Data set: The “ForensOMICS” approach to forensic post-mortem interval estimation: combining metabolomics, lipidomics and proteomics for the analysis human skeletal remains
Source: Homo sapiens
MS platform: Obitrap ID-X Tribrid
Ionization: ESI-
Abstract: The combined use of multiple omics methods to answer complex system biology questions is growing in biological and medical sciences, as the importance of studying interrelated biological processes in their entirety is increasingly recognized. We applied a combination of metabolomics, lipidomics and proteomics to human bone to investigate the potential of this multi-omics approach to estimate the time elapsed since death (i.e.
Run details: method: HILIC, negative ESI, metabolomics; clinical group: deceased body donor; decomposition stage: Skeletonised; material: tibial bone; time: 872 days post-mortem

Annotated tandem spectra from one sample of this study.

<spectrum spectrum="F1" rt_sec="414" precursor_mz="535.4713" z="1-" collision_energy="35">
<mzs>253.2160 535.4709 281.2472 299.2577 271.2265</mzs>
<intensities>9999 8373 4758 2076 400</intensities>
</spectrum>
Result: The ion is C34H63O4-. (p = 0.99).
Peak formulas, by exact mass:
535.4709 precursor
299.2577 C18H35O3-
281.2472 C18H33O2-
253.2160 C16H29O2-

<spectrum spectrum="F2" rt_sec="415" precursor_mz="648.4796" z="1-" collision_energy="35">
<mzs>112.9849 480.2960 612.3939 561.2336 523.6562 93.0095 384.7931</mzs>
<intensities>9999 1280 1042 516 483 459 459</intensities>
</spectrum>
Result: The ion is C36H67NNaO7-. Another ion of the same compound would help confirm this. (p = 0.97).
Peak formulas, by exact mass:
480.2960 C24H43NNaO7-
112.9849 C2H2NaO4-

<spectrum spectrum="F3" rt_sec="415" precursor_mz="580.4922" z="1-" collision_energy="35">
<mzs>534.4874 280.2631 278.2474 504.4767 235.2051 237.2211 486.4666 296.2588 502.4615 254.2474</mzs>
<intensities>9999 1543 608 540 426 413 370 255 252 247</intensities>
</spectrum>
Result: The ion is C35H66NO5-. (p = 1.00).
Peak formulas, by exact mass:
534.4874 C34H64NO3- (loss of CH2O2)
504.4767 C33H62NO2- (loss of C2H4O3)
280.2631 C18H34NO-
278.2474 C18H32NO-
237.2211 C16H29O-
235.2051 C16H27O-

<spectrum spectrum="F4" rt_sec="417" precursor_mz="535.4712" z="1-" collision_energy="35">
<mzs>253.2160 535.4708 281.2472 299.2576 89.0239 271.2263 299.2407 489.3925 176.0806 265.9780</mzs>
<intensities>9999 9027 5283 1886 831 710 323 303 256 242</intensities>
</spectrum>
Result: The ion is C34H63O4-. (p = 0.99).
Peak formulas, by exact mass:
535.4708 precursor
299.2576 C18H35O3-
281.2472 C18H33O2-
271.2263 C16H31O3-
253.2160 C16H29O2-
89.0239 C3H5O3-

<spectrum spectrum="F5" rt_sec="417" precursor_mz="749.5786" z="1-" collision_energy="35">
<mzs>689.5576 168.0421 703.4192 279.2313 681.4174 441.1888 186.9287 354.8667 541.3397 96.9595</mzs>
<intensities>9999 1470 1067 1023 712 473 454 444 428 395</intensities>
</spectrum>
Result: [M+HCOO]- of SM 34:0;O2, C39H81N2O6P (rule-based lipid annotation). Sum composition; the individual chains are not resolved.
Peak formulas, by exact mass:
689.5576 C38H78N2O6P- (loss of C2H4O2)
279.2313 C18H31O2-
168.0421 C4H11NO4P-

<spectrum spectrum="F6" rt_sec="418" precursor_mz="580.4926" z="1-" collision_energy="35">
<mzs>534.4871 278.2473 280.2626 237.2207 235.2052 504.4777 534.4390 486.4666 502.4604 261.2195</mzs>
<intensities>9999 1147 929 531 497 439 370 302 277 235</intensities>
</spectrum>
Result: The ion is C35H66NO5-. (p = 1.00).
Peak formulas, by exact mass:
534.4871 C34H64NO3- (loss of CH2O2)
504.4777 C33H62NO2- (loss of C2H4O3)
280.2626 C18H34NO-
278.2473 C18H32NO-
237.2207 C16H29O-
235.2052 C16H27O-

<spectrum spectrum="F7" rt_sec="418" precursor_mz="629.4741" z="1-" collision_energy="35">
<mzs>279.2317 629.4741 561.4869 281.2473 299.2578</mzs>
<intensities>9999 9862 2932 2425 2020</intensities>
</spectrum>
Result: The ion is C37H66NaO6-. Another ion of the same compound would help confirm this. (p = 0.91).
Peak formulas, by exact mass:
629.4741 precursor
299.2578 C18H35O3-

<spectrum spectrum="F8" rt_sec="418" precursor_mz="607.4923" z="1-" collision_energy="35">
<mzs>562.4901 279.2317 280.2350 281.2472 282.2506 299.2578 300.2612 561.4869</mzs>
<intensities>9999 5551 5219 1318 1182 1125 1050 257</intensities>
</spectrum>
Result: The ion is C37H67O6-. Likely class: Fatty Acyls. (p = 0.93).
Peak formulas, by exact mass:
299.2578 C18H35O3-
281.2472 C18H33O2-
279.2317 C18H31O2-
